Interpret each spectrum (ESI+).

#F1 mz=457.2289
(411.2231 10) [C19H31N4O6+]  (340.1477 17)  (233.1127 30) [C9H17N2O5+]  (229.1545 11) [C11H21N2O3+]  (225.1226 13) [C11H17N2O3+]  (197.1278 48) [C10H17N2O2+]  (187.1072 23) [C8H15N2O3+]  (129.0659 17) [C5H9N2O2+]  (118.0865 26) [C5H12NO2+]  (88.0398 24) [C3H6NO2+]  (86.0969 100) [C5H12N+]  (84.0449 21) [C4H6NO+]  (72.0815 62) [C4H10N+]  (70.0658 39) [C4H8N+]
Assignment: Ion C20H33N4O8+, likely [M+H]+ of C20H32N4O8; structure open. Class: Polypeptides. Estimated probability 0.97. Elutes at 91 s.
Possible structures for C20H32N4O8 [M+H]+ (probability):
  CCC(C)C(NC(=O)C1CCC(=O)N1)C(=O)NC(CC(=O)O)C(=O)NC(C(=O)O)C(C)C (in silico): 0.15
  not listed: 0.85

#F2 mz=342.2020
(225.1229 9) [C11H17N2O3+]  (197.1283 52) [C10H17N2O2+]  (129.0659 24) [C5H9N2O2+]  (118.0864 97) [C5H12NO2+]  (86.0970 57) [C5H12N+]  (84.0450 32) [C4H6NO+]  (72.0815 100) [C4H10N+]  (70.0658 4) [C4H8N+]  (69.0705 7) [C5H9+]  (55.0550 4) [C4H7+]
Assignment: Ion formula C16H28N3O5+; adduct and structure open. Estimated probability 1.00. Elutes at 85 s.

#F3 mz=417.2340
(342.2024 6) [C16H28N3O5+]  (229.1178 14) [C10H17N2O4+]  (201.1230 25) [C9H17N2O3+]  (189.1232 20) [C8H17N2O3+]  (159.1124 4) [C7H15N2O2+]  (86.0970 100) [C5H12N+]  (72.0814 12) [C4H10N+]  (70.0659 7) [C4H8N+]
Assignment: Ion C18H33N4O7+, likely [M+H]+ of C18H32N4O7; structure open. Estimated probability 0.95. Elutes at 83 s.

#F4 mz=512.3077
(512.3082 32) [precursor]  (428.2181 4)  (328.2233 7) [C16H30N3O4+]  (298.1762 7) [C14H24N3O4+]  (215.1385 74) [C10H19N2O3+]  (187.1078 8) [C8H15N2O3+]  (185.0918 21) [C8H13N2O3+]  (157.0969 27) [C7H13N2O2+]  (86.0969 50) [C5H12N+]  (72.0815 4) [C4H10N+]  (70.0658 100) [C4H8N+]
Assignment: Ion C24H42N5O7+, likely [M+H]+ of C24H41N5O7; structure open. Estimated probability 0.98. Elutes at 87 s.

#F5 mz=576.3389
(576.3380 67) [precursor]  (459.2599 10) [C24H35N4O5+]  (360.1911 14) [C19H26N3O4+]  (296.1964 9) [C15H26N3O3+]  (261.1229 29) [C14H17N2O3+]  (233.1280 24) [C13H17N2O2+]  (217.1537 5)  (197.1280 29) [C10H17N2O2+]  (171.1487 7) [C9H19N2O+]  (169.1332 32) [C9H17N2O+]  (136.0755 43) [C8H10NO+]  (86.0969 5) [C5H12N+]  (72.0815 55) [C4H10N+]  (70.0658 100) [C4H8N+]
Assignment: Ion C29H46N5O7+, likely [M+H]+ of C29H45N5O7; structure open. Class: Polypeptides. Estimated probability 0.98. Elutes at 92 s.
Possible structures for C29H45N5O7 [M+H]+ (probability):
  CC(C)C(NC(=O)C(NC(=O)C(NC(=O)C1CCCN1C(=O)C(N)Cc1ccc(O)cc1)C(C)C)C(C)C)C(=O)O (in silico): 0.22
  not listed: 0.78

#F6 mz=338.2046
(338.2043 100) [precursor]  (225.1206 37) [C9H18N2NaO3+]  (164.0676 3)  (154.0838 13) [C6H13NNaO2+]  (112.0371 4) [C3H7NNaO2+]  (86.0967 3) [C5H12N+]  (70.0657 2) [C4H8N+]
Assignment: Ion C15H29N3NaO4+, likely [M+Na]+ of C15H29N3O4; structure open. Estimated probability 0.97. Elutes at 81 s.

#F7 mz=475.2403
(475.2384 5) [precursor]  (344.1447 22) [C14H22N3O7+]  (247.1285 37) [C10H19N2O5+]  (229.1178 26) [C10H17N2O4+]  (201.1230 100) [C9H17N2O3+]  (184.0963 5) [C9H14NO3+]  (183.1124 10) [C9H15N2O2+]  (166.0862 6) [C9H12NO2+]  (156.1017 11) [C8H14NO2+]  (141.1020 13) [C7H13N2O+]  (132.1018 15) [C6H14NO2+]  (88.0398 13) [C3H6NO2+]  (86.0970 72) [C5H12N+]  (70.0658 6) [C4H8N+]
Assignment: Ion C20H35N4O9+, likely [M+H]+ of C20H34N4O9; structure open. Class: Polypeptides. Estimated probability 0.99. Elutes at 88 s.

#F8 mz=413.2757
(413.2754 21) [precursor]  (300.1911 9) [C14H26N3O4+]  (229.1543 48) [C11H21N2O3+]  (211.1436 5) [C11H19N2O2+]  (189.1229 4) [C8H17N2O3+]  (183.1488 8) [C10H19N2O+]  (169.0969 10) [C8H13N2O2+]  (157.1334 6) [C8H17N2O+]  (141.1020 9) [C7H13N2O+]  (86.0970 40) [C5H12N+]  (70.0658 100) [C4H8N+]
Assignment: Ion C20H37N4O5+, likely [M+H]+ of C20H36N4O5; structure open. Class: Polypeptides. Estimated probability 0.97. Elutes at 94 s.

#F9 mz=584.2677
(584.2677 100) [precursor]  (513.2302 15) [C24H34N4NaO7+]  (416.1764 4)  (356.1576 44)  (313.0798 5) [C14H14N2NaO5+]  (285.1216 21) [C14H18N2NaO3+]  (267.1111 7) [C14H16N2NaO2+]  (209.0890 4)  (188.0679 15) [C9H11NNaO2+]  (177.0545 5) [C10H9O3+]  (166.0107 6) [C5H5NNaO4+]  (112.0363 5) [C3H7NNaO2+]  (86.0971 14) [C5H12N+]  (70.0659 16) [C4H8N+]
Assignment: Ion C27H39N5NaO8+, likely [M+Na]+ of C27H39N5O8; structure open. Class: Polypeptides. Another ion of the same compound would help confirm this. Estimated probability 0.93. Elutes at 96 s.

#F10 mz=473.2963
(473.2953 6) [precursor]  (261.1442 11) [C11H21N2O5+]  (243.1334 24) [C11H19N2O4+]  (215.1391 6) [C10H19N2O3+]  (213.1593 10) [C11H21N2O2+]  (197.1279 16) [C10H17N2O2+]  (185.1650 22) [C10H21N2O+]  (132.1020 9) [C6H14NO2+]  (102.0550 5) [C4H8NO2+]  (86.0969 100) [C5H12N+]  (84.0448 7) [C4H6NO+]  (72.0815 52) [C4H10N+]  (70.0659 16) [C4H8N+]  (69.0705 5) [C5H9+]
Assignment: Ion C22H41N4O7+, likely [M+H]+ of C22H40N4O7; structure open. Estimated probability 1.00. Elutes at 95 s.

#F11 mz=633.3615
(633.3530 9)  (516.2800 13) [C26H38N5O6+]  (417.2136 7) [C21H29N4O5+]  (413.2759 12) [C20H37N4O5+]  (318.1430 6)  (296.1961 5) [C15H26N3O3+]  (197.1285 26) [C10H17N2O2+]  (193.0960 7)  (169.1331 44) [C9H17N2O+]  (136.0755 9) [C8H10NO+]  (120.0806 14) [C8H10N+]  (86.0968 18) [C5H12N+]  (72.0814 16) [C4H10N+]  (70.0658 100) [C4H8N+]
Assignment: Ion C31H49N6O8+, likely [M+H]+ of C31H48N6O8; structure open. Class: Polypeptides. Estimated probability 0.94. Elutes at 96 s.
Possible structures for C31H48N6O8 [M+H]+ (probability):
  CC(C)C(NC(=O)C(NC(=O)C(NC(=O)C1CCCN1C(=O)C(Cc1ccc(O)cc1)NC(=O)CN)C(C)C)C(C)C)C(=O)O (in silico): 0.22
  not listed: 0.78

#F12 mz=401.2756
(401.2758 5) [precursor]  (284.1962 18) [C14H26N3O3+]  (217.1543 43) [C10H21N2O3+]  (185.1635 5)  (185.1281 39) [C9H17N2O2+]  (157.1333 62) [C8H17N2O+]  (86.0969 84) [C5H12N+]  (72.0814 100) [C4H10N+]  (70.0657 5) [C4H8N+]  (55.0551 4) [C4H7+]
Assignment: Ion C19H37N4O5+, likely [M+H]+ of C19H36N4O5; structure open. Class: Polypeptides. Estimated probability 1.00. Elutes at 80 s.
Possible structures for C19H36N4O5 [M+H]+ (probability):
  CCC(C)C(NC(=O)C(C)N)C(=O)NC(C(=O)NC(C(=O)O)C(C)C)C(C)C: 0.29
  CC(C)CC(NC(=O)C(C)N)C(=O)NC(C(=O)NC(C(=O)O)C(C)C)C(C)C (in silico): 0.03
  not listed: 0.68

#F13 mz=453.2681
(453.2687 100) [precursor]  (354.1988 20) [C15H29N3NaO5+]  (340.2217 2) [C15H31N3NaO4+]  (340.1841 21) [C14H27N3NaO5+]  (241.1154 15) [C9H18N2NaO4+]  (227.0998 10) [C8H16N2NaO4+]  (223.1050 3) [C9H16N2NaO3+]  (128.0320 4) [C3H7NNaO3+]  (120.0813 6) [C8H10N+]  (91.9629 2)  (86.0969 13) [C5H12N+]  (84.0814 3) [C5H10N+]  (72.0814 5) [C4H10N+]  (70.0659 8) [C4H8N+]
Assignment: Ion C20H38N4NaO6+, likely [M+Na]+ of C20H38N4O6; structure open. Class: Polypeptides. Estimated probability 0.97. Elutes at 94 s.

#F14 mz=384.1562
(384.1552 100) [precursor]  (327.1335 10)  (309.1219 3)  (281.1292 17) [C12H22N2NaO2S+]  (280.1507 2)  (214.0496 6) [C4H12N3O5S+]  (171.8686 2)  (86.0968 8) [C5H12N+]  (74.0421 2)  (72.0814 3) [C4H10N+]  (70.0657 9) [C4H8N+]  (53.0696 2)
Assignment: Ion C15H27N3NaO5S+, likely [M+Na]+ of C15H27N3O5S; structure open. Another ion of the same compound would help confirm this. Estimated probability 0.93. Elutes at 89 s.

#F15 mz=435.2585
(346.2131 8) [C19H28N3O3+]  (322.1733 12)  (272.1713 5)  (247.1429 28)  (225.1212 8)  (219.1489 44) [C13H19N2O+]  (197.1279 6) [C10H17N2O2+]  (189.1230 28) [C8H17N2O3+]  (120.0808 100) [C8H10N+]  (88.0399 7) [C3H6NO2+]  (86.0970 35) [C5H12N+]  (84.0452 7) [C4H6NO+]  (72.0815 78) [C4H10N+]  (70.0658 26) [C4H8N+]
Assignment: Ion C22H35N4O5+, likely [M+H]+ of C22H34N4O5; structure open. Class: Polypeptides. Estimated probability 0.97. Elutes at 80 s.

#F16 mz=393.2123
(223.1072 38) [C11H15N2O3+]  (171.1124 5) [C8H15N2O2+]  (143.1177 29) [C7H15N2O+]  (120.0808 100) [C8H10N+]  (86.0969 20) [C5H12N+]  (75.0559 6) [C2H7N2O+]
Assignment: Ion C19H29N4O5+, likely [M+H]+ of C19H28N4O5; structure open. Estimated probability 1.00. Elutes at 88 s.

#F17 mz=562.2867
(562.2858 9) [precursor]  (334.1756 14) [C17H24N3O4+]  (229.1179 7) [C10H17N2O4+]  (201.1231 4) [C9H17N2O3+]  (187.1074 100) [C8H15N2O3+]  (183.1123 4) [C9H15N2O2+]  (120.0808 53) [C8H10N+]  (86.0969 21) [C5H12N+]  (70.0658 77) [C4H8N+]
Assignment: Ion C27H40N5O8+, likely [M+H]+ of C27H39N5O8; structure open. Class: Polypeptides. Estimated probability 1.00. Elutes at 95 s.

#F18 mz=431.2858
(431.2868 6) [precursor]  (296.1966 8) [C15H26N3O3+]  (245.1855 6) [C12H25N2O3+]  (231.1700 11) [C11H23N2O3+]  (201.1230 8) [C9H17N2O3+]  (173.1282 15) [C8H17N2O2+]  (159.1127 4) [C7H15N2O2+]  (86.0969 100) [C5H12N+]  (72.0815 11) [C4H10N+]
Assignment: Ion C20H39N4O6+, likely [M+H]+ of C20H38N4O6; structure open. Estimated probability 0.96. Elutes at 93 s.

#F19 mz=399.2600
(399.2597 22) [precursor]  (286.1752 13) [C13H24N3O4+]  (229.1541 47) [C11H21N2O3+]  (215.1389 7) [C10H19N2O3+]  (183.1487 6) [C10H19N2O+]  (155.0810 19) [C7H11N2O2+]  (154.0863 5) [C8H12NO2+]  (127.0867 19) [C6H11N2O+]  (126.0917 5) [C7H12NO+]  (86.0969 30) [C5H12N+]  (72.0815 7) [C4H10N+]  (70.0658 100) [C4H8N+]
Assignment: Ion C19H35N4O5+, likely [M+H]+ of C19H34N4O5; structure open. Estimated probability 0.96. Elutes at 89 s.
Possible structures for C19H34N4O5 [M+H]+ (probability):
  CCC(C)C(NC(=O)CN)C(=O)NC(C(=O)N1CCCC1C(=O)O)C(C)CC (in silico): 0.07
  CCC(C)C(NC(=O)CN)C(=O)NC(CC(C)C)C(=O)N1CCCC1C(=O)O (in silico): 0.06
  not listed: 0.87

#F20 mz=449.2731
(449.2735 100) [precursor]  (350.2040 44) [C16H29N3NaO4+]  (253.1522 20) [C11H22N2NaO3+]  (196.2529 2)  (194.7668 2)  (187.1081 3) [C8H15N2O3+]  (140.0676 4)  (138.0521 16) [C5H9NNaO2+]  (120.0807 5) [C8H10N+]  (87.1006 2)  (86.0968 14) [C5H12N+]  (84.0446 3) [C4H6NO+]  (72.0815 8) [C4H10N+]  (70.0658 27) [C4H8N+]
Assignment: Ion C21H38N4NaO5+, likely [M+Na]+ of C21H38N4O5; structure open. Estimated probability 0.92. Elutes at 85 s.

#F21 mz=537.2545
(537.2515 18) [precursor]  (406.1603 12) [C19H24N3O7+]  (277.1181 23) [C14H17N2O4+]  (261.1439 23) [C11H21N2O5+]  (249.1230 39) [C13H17N2O3+]  (243.1337 21) [C11H19N2O4+]  (197.1279 18) [C10H17N2O2+]  (186.0912 10) [C12H12NO+]  (132.1019 10) [C6H14NO2+]  (120.0809 100) [C8H10N+]  (102.0553 19) [C4H8NO2+]  (86.0970 53) [C5H12N+]  (84.0449 18) [C4H6NO+]  (70.0658 7) [C4H8N+]
Assignment: Ion C25H37N4O9+, likely [M+H]+ of C25H36N4O9; structure open. Class: Polypeptides. Estimated probability 0.98. Elutes at 80 s.
Possible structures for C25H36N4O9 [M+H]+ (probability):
  CCC(C)C(NC(=O)C(CCC(=O)O)NC(=O)C(CCC(=O)O)NC(=O)C(N)Cc1ccccc1)C(=O)O: 0.11
  CC(C)CC(NC(=O)C(CCC(=O)O)NC(=O)C(Cc1ccccc1)NC(=O)C(N)CCC(=O)O)C(=O)O (in silico): 0.05
  CCC(C)C(NC(=O)C(CCC(=O)O)NC(=O)C(Cc1ccccc1)NC(=O)C(N)CCC(=O)O)C(=O)O (in silico): 0.03
  CC(C)CC(NC(=O)C(CCC(=O)O)NC(=O)C(CCC(=O)O)NC(=O)C(N)Cc1ccccc1)C(=O)O (in silico): 0.03
  not listed: 0.78

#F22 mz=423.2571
(423.2571 100) [precursor]  (405.2005 3)  (357.1796 4)  (324.1888 60) [C14H27N3NaO4+]  (306.1788 2) [C14H25N3NaO3+]  (278.1830 7) [C13H25N3NaO2+]  (225.1205 25) [C9H18N2NaO3+]  (164.1065 3) [C10H14NO+]  (164.0677 3) [C7H11NNaO2+]  (140.0683 8) [C5H11NNaO2+]  (120.0807 6) [C8H10N+]  (86.0969 11) [C5H12N+]  (72.0815 4) [C4H10N+]  (70.0659 6) [C4H8N+]
Assignment: Ion C19H36N4NaO5+, likely [M+Na]+ of C19H36N4O5; structure open. Estimated probability 0.96. Elutes at 80 s.

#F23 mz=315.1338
(315.1323 4) [precursor]  (283.1071 100) [C16H15N2O3+]  (247.0862 9) [C16H11N2O+]  (239.0811 12) [C14H11N2O2+]  (235.0863 6) [C15H11N2O+]  (213.0658 4) [C12H9N2O2+]  (211.0862 17) [C13H11N2O+]  (185.0706 15) [C11H9N2O+]
Assignment: Ion C17H19N2O4+, likely [M+H]+ of C17H18N2O4; structure open. Class: Harmala alkaloids. Estimated probability 0.99. Elutes at 84 s.
Possible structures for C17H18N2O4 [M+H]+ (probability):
  COC(CC(=O)c1nccc2c1[nH]c1ccccc12)C(O)CO (in silico): 0.18
  not listed: 0.82

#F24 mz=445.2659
(445.2633 5) [precursor]  (314.1689 8)  (261.1442 11) [C11H21N2O5+]  (243.1334 31) [C11H19N2O4+]  (215.1387 6) [C10H19N2O3+]  (197.1280 20) [C10H17N2O2+]  (185.1279 18) [C9H17N2O2+]  (157.1332 39) [C8H17N2O+]  (132.1018 16) [C6H14NO2+]  (102.0550 7) [C4H8NO2+]  (86.0970 100) [C5H12N+]  (84.0450 11) [C4H6NO+]  (74.0607 10) [C3H8NO+]  (70.0659 25) [C4H8N+]
Assignment: Ion C20H37N4O7+, likely [M+H]+ of C20H36N4O7; structure open. Class: Polypeptides. Estimated probability 0.98. Elutes at 91 s.

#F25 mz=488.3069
(357.2127 12) [C16H29N4O5+]  (258.1447 10) [C11H20N3O4+]  (240.1337 15) [C11H18N3O3+]  (231.1697 5) [C11H23N2O3+]  (171.1488 7) [C9H19N2O+]  (159.0763 5) [C6H11N2O3+]  (147.0764 7) [C5H11N2O3+]  (143.1178 5) [C7H15N2O+]  (141.0660 6) [C6H9N2O2+]  (130.0499 6) [C5H8NO3+]  (86.0969 53) [C5H12N+]  (84.0450 5) [C4H6NO+]  (72.0815 100) [C4H10N+]  (70.0658 17) [C4H8N+]
Assignment: Ion C22H42N5O7+, likely [M+H]+ of C22H41N5O7; structure open. Estimated probability 0.95. Elutes at 86 s.

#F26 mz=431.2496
(300.1560 8) [C13H22N3O5+]  (261.1440 6) [C11H21N2O5+]  (243.1331 12) [C11H19N2O4+]  (197.1282 11) [C10H17N2O2+]  (173.1284 11) [C8H17N2O2+]  (171.1125 13) [C8H15N2O2+]  (159.1128 6) [C7H15N2O2+]  (143.1177 29) [C7H15N2O+]  (132.1017 7) [C6H14NO2+]  (102.0551 9) [C4H8NO2+]  (86.0969 100) [C5H12N+]  (84.0449 7) [C4H6NO+]  (72.0814 10) [C4H10N+]  (70.0658 9) [C4H8N+]
Assignment: Ion C19H35N4O7+, likely [M+H]+ of C19H34N4O7; structure open. Class: Polypeptides. Estimated probability 0.96. Elutes at 91 s.

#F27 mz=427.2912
(229.1544 4) [C11H21N2O3+]  (215.1387 89) [C10H19N2O3+]  (185.1646 8) [C10H21N2O+]  (169.1335 4) [C9H17N2O+]  (86.0970 20) [C5H12N+]  (72.0815 21) [C4H10N+]  (70.0658 100) [C4H8N+]
Assignment: Ion C21H39N4O5+, likely [M+H]+ of C21H38N4O5; structure open. Class: Polypeptides. Estimated probability 1.00. Elutes at 84 s.
Possible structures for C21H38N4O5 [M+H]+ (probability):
  CC(C)CC(NC(=O)C(N)C(C)C)C(=O)N1CCCC1C(=O)NC(C(=O)O)C(C)C: 0.15
  CCC(C)C(NC(=O)C(N)C(C)C)C(=O)N1CCCC1C(=O)NC(C(=O)O)C(C)C (in silico): 0.07
  not listed: 0.78

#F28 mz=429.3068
(229.1541 20) [C11H21N2O3+]  (227.1753 15) [C12H23N2O2+]  (217.1543 4) [C10H21N2O3+]  (213.1601 4) [C11H21N2O2+]  (203.1387 13) [C9H19N2O3+]  (199.1800 13) [C11H23N2O+]  (185.1644 5) [C10H21N2O+]  (120.0811 5) [C8H10N+]  (86.0970 100) [C5H12N+]  (72.0814 22) [C4H10N+]  (70.0658 33) [C4H8N+]
Assignment: Ion C21H41N4O5+, likely [M+H]+ of C21H40N4O5; structure open. Estimated probability 0.91. Elutes at 87 s.

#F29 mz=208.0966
(166.0860 22) [C9H12NO2+]  (162.0910 10) [C10H12NO+]  (143.9967 5)  (120.0808 100) [C8H10N+ phenylalanine immonium]  (84.9602 16)
Assignment: C11H13NO3, seen as [M+H]+. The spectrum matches N-acetylphenylalanine, CC(=O)NC(Cc1ccccc1)C(=O)O (MSI level 2). Compound class: Organic acids and derivatives / Carboxylic acids and derivatives. Elutes at 86 s.

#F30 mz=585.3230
(356.2183 8) [C17H30N3O5+]  (243.1340 7) [C11H19N2O4+]  (230.1132 79) [C9H16N3O4+]  (225.1237 12) [C11H17N2O3+]  (213.0868 10) [C9H13N2O4+]  (133.0607 5) [C4H9N2O3+]  (86.0970 100) [C5H12N+]  (70.0658 65) [C4H8N+]
Assignment: Ion C26H45N6O9+, likely [M+H]+ of C26H44N6O9; structure open. Estimated probability 0.97. Elutes at 94 s.

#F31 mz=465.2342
(465.2315 12) [precursor]  (376.1868 13) [C19H26N3O5+]  (263.1025 16) [C13H15N2O4+]  (237.1216 4)  (235.1072 14) [C12H15N2O3+]  (229.1182 4) [C10H17N2O4+]  (217.0968 9) [C12H13N2O2+]  (203.1384 17) [C9H19N2O3+]  (201.1235 12) [C9H17N2O3+]  (120.0808 100) [C8H10N+]  (86.0969 100) [C5H12N+]  (72.0814 4) [C4H10N+]  (70.0658 8) [C4H8N+]
Assignment: Ion C22H33N4O7+, likely [M+H]+ of C22H32N4O7; structure open. Estimated probability 0.98. Elutes at 87 s.
Possible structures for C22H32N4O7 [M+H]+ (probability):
  CC(C)CC(NC(=O)C(CC(=O)O)NC(=O)C(N)Cc1ccccc1)C(=O)NC(C)C(=O)O (in silico): 0.16
  CCC(C)C(NC(=O)C(CC(=O)O)NC(=O)C(N)Cc1ccccc1)C(=O)NC(C)C(=O)O (in silico): 0.04
  not listed: 0.80

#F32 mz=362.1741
(189.1230 25) [C8H17N2O3+]  (146.0632 9) [C6H12NOS+]  (104.0532 18) [C4H10NS+]  (98.0604 5) [C5H8NO+]  (86.0969 100) [C5H12N+]  (70.0658 5) [C4H8N+]  (61.0115 6) [C2H5S+]  (56.0503 5) [C3H6N+]
Assignment: Ion C15H28N3O5S+, likely [M+H]+ of C15H27N3O5S; structure open. Class: Carboxylic acids and derivatives. Estimated probability 0.99. Elutes at 89 s.
Possible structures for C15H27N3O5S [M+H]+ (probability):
  CSCCC(NC(C)=O)C(=O)NC(CC(C)C)C(=O)NCC(=O)O (in silico): 0.18
  not listed: 0.82

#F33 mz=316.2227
(203.1393 4) [C9H19N2O3+]  (185.1281 31) [C9H17N2O2+]  (157.1333 52) [C8H17N2O+]  (132.1018 9) [C6H14NO2+]  (86.0969 100) [C5H12N+]
Assignment: Ion C15H30N3O4+, likely [M+H]+ of C15H29N3O4; structure open. Estimated probability 1.00. Elutes at 87 s.
Possible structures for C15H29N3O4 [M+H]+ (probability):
  Leu-Ala-Leu, CC(C)CC(N)C(=O)NC(C)C(=O)NC(CC(C)C)C(=O)O: 0.13
  not listed: 0.87

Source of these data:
Species: Solanum tuberosum
MS platform: Orbitrap
Extract: methanol with 1% acetic acid
Material: tuber skin (periderm)
Tags: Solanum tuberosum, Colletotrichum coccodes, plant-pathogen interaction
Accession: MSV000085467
